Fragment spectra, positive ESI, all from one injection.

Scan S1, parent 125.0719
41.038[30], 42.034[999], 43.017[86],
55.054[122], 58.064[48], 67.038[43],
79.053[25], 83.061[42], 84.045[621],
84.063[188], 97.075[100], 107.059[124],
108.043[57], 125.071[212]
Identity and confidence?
Fragments: 84.045 C4H6NO+, 55.054 C4H7+, 43.017 C2H3O+, 42.034 C2H4N+. Ion formula C6H9N2O+; adduct and structure open. Estimated probability 0.91. tR 6540 s.

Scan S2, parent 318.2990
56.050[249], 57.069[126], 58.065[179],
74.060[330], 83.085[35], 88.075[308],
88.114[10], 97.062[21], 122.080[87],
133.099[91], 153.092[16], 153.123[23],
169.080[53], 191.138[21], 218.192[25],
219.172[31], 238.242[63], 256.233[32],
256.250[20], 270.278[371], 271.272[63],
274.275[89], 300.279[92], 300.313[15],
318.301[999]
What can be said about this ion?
Ion formula C18H40NO3+; adduct and structure open. Estimated probability 0.93. tR 6564 s.

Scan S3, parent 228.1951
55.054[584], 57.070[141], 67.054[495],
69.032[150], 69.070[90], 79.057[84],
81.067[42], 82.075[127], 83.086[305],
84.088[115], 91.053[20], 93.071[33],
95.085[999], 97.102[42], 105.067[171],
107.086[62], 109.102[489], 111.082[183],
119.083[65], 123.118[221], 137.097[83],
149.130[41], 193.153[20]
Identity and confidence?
Ion formula C13H26NO2+; adduct and structure open. Estimated probability 1.00. tR 6566 s.

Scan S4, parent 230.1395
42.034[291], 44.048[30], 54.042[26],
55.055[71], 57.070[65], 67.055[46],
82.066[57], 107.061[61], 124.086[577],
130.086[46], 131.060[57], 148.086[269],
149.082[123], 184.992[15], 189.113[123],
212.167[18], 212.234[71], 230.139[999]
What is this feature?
Ion formula C12H16N5+; adduct and structure open. Class: Diazines. Estimated probability 0.94. tR 6541 s.

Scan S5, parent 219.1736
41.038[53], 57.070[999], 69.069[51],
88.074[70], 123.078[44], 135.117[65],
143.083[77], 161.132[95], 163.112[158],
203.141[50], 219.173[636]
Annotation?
Likely formula C15H22O ([M+H]+, ion C15H23O+). Estimated probability 0.91. tR 6555 s.
Chance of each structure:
  3,5-Di-tert-butylbenzaldehyde, CC(C)(C)c1cc(C=O)cc(C(C)(C)C)c1 as [M+H]+, p=0.18
  3,5-Di-tert-butyl-4-hydroxybenzyl alcohol, CC(C)(C)c1cc(CO)cc(C(C)(C)C)c1O as [M+H-H2O]+, p=0.08
  none of these, p=0.74

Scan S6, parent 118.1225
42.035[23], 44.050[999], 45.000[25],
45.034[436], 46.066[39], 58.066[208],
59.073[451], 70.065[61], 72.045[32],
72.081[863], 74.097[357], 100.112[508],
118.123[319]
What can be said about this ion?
Putatively N,N-Diethylethanolamine (C6H15NO, [M+H]+): CCN(CC)CCO. tR 6595 s.

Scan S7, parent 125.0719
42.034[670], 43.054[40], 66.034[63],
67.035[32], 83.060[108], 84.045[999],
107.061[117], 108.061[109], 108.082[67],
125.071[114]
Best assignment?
Fragments: 107.061 C6H7N2+, 84.045 C4H6NO+, 42.034 C2H4N+. Ion formula C6H9N2O+; adduct and structure open. Estimated probability 0.91. tR 6578 s.

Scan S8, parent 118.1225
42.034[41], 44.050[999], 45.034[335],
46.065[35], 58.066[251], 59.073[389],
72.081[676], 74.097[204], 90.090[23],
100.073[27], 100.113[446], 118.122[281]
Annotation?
C6H15NO, seen as [M+H]+. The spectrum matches N,N-Diethylethanolamine, CCN(CC)CCO (MSI level 2). tR 6564 s.

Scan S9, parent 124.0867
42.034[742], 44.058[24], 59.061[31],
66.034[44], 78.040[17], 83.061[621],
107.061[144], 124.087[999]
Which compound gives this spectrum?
Ion formula C6H10N3+; adduct and structure open. Estimated probability 1.00. tR 6571 s.

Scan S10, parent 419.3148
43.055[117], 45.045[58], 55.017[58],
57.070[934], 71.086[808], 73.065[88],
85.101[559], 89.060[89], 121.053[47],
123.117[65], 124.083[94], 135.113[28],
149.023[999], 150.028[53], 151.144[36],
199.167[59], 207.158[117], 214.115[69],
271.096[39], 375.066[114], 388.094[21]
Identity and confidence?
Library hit: Bis(3,5,5-trimethylhexyl) phthalate; C26H42O4; [M+H]+; CC(CCOC(=O)c1ccccc1C(=O)OCCC(C)CC(C)(C)C)CC(C)(C)C. Ambiguous: Diisononyl phthalate (CC(C)CCCCCCOC(=O)c1ccccc1C(=O)OCCCCCCC(C)C) fits too. tR 6549 s.

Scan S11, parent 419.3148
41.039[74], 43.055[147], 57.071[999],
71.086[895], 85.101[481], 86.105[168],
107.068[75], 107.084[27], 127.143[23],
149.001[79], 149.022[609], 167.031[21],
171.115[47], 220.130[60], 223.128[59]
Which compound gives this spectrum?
Fragment formulas: 71.086 C5H11+, 57.071 C4H9+. Level 2: Bis(3,5,5-trimethylhexyl) phthalate | C26H42O4 | [M+H]+ | CC(CCOC(=O)c1ccccc1C(=O)OCCC(C)CC(C)(C)C)CC(C)(C)C Could also be Diisononyl phthalate (CC(C)CCCCCCOC(=O)c1ccccc1C(=O)OCCCCCCC(C)C). tR 6550 s.

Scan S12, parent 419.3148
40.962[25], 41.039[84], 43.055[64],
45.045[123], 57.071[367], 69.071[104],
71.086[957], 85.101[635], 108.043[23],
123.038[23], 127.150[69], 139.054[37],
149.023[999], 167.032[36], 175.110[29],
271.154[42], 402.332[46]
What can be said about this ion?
Fragment formulas: 149.023 C8H5O3+, 85.101 C6H13+, 71.086 C5H11+, 57.071 C4H9+. [M+H]+ of Bis(3,5,5-trimethylhexyl) phthalate (C26H42O4); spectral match. CC(CCOC(=O)c1ccccc1C(=O)OCCC(C)CC(C)(C)C)CC(C)(C)C Alternative with the same formula: Maxacalcitol (C=C1C(=CC=C2CCCC3(C)C2CCC3C(C)OCCC(C)(C)O)CC(O)CC1O). tR 6584 s.

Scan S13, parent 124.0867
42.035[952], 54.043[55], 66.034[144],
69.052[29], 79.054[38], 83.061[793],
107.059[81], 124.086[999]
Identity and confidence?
Ion formula C6H10N3+; adduct and structure open. Estimated probability 1.00. tR 6572 s.

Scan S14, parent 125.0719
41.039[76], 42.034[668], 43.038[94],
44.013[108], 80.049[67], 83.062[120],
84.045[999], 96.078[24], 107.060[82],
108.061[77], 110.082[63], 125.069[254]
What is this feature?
Ion formula C6H9N2O+; adduct and structure open. Estimated probability 0.91. tR 6573 s.

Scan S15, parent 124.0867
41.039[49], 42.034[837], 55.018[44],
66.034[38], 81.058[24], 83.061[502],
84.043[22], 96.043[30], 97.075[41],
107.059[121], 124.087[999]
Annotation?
Assigned ions: 107.059 C6H7N2+, 83.061 C4H7N2+, 42.034 C2H4N+, 41.039 C3H5+. Ion formula C6H10N3+; adduct and structure open. Possibly formed in the source. Estimated probability 0.98. tR 6539 s.

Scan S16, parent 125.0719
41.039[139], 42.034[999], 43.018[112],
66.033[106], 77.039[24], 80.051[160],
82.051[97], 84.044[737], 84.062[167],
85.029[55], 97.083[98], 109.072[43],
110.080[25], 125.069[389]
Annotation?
Assigned ions: 84.044 C4H6NO+, 42.034 C2H4N+. Ion formula C6H9N2O+; adduct and structure open. Estimated probability 0.91. tR 6561 s.

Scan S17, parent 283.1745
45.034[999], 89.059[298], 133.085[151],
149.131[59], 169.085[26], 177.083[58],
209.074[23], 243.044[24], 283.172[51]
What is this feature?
Hexaethylene glycol, OCCOCCOCCOCCOCCOCCO or a close isomer (C12H26O7, [M+H]+). Class: Organooxygen compounds. Estimated probability 0.94. tR 6578 s.
Chance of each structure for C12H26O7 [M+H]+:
  Hexaethylene glycol, OCCOCCOCCOCCOCCOCCO, p=0.48
  none of these, p=0.52

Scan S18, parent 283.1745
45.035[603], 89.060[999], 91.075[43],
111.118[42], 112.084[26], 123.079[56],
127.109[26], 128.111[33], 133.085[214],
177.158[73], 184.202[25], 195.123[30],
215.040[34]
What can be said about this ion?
Hexaethylene glycol, OCCOCCOCCOCCOCCOCCO or a close isomer (C12H26O7, [M+H]+). Estimated probability 0.92. tR 6577 s.
Chance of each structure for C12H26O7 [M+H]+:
  Hexaethylene glycol, OCCOCCOCCOCCOCCOCCO, p=0.46
  none of these, p=0.54

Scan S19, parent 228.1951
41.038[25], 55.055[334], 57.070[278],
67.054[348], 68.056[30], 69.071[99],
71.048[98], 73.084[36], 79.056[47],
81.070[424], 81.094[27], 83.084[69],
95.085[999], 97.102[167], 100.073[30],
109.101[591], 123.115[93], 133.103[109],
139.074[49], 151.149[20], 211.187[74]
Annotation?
Ion formula C13H26NO2+; adduct and structure open. Estimated probability 1.00. tR 6565 s.

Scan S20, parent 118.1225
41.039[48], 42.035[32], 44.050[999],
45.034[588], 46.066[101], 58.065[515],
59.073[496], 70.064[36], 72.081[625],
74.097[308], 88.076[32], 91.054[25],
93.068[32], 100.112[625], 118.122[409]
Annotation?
[M+H]+, C6H15NO, CCN(CC)CCO, N,N-Diethylethanolamine [level 2]. tR 6562 s.

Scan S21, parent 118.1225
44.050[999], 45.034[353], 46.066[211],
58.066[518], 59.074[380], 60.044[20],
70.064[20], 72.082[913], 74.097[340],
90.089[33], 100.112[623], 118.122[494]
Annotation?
Fragment formulas: 100.112 C6H14N+, 74.097 C4H12N+, 72.082 C4H10N+, 58.066 C3H8N+, 45.034 C2H5O+, 44.050 C2H6N+. Putatively N,N-Diethylethanolamine (C6H15NO, [M+H]+): CCN(CC)CCO. (Organic nitrogen compounds / Organonitrogen compounds). tR 6597 s.

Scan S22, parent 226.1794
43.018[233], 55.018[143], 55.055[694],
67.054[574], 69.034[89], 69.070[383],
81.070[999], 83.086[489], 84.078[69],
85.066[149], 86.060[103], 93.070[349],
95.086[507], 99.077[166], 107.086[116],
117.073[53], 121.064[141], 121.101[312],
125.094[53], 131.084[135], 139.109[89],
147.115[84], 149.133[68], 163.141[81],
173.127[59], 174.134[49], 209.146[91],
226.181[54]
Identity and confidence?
Peaks explained: 95.086 C7H11+, 83.086 C6H11+, 81.070 C6H9+, 69.070 C5H9+, 67.054 C5H7+, 55.055 C4H7+. Ion formula C13H24NO2+; adduct and structure open. Estimated probability 1.00. tR 6580 s.

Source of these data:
Source: Homo sapiens
Instrument: 6545 Q-TOF LC/MS
Run details: dose: 15 uL injection
Dataset: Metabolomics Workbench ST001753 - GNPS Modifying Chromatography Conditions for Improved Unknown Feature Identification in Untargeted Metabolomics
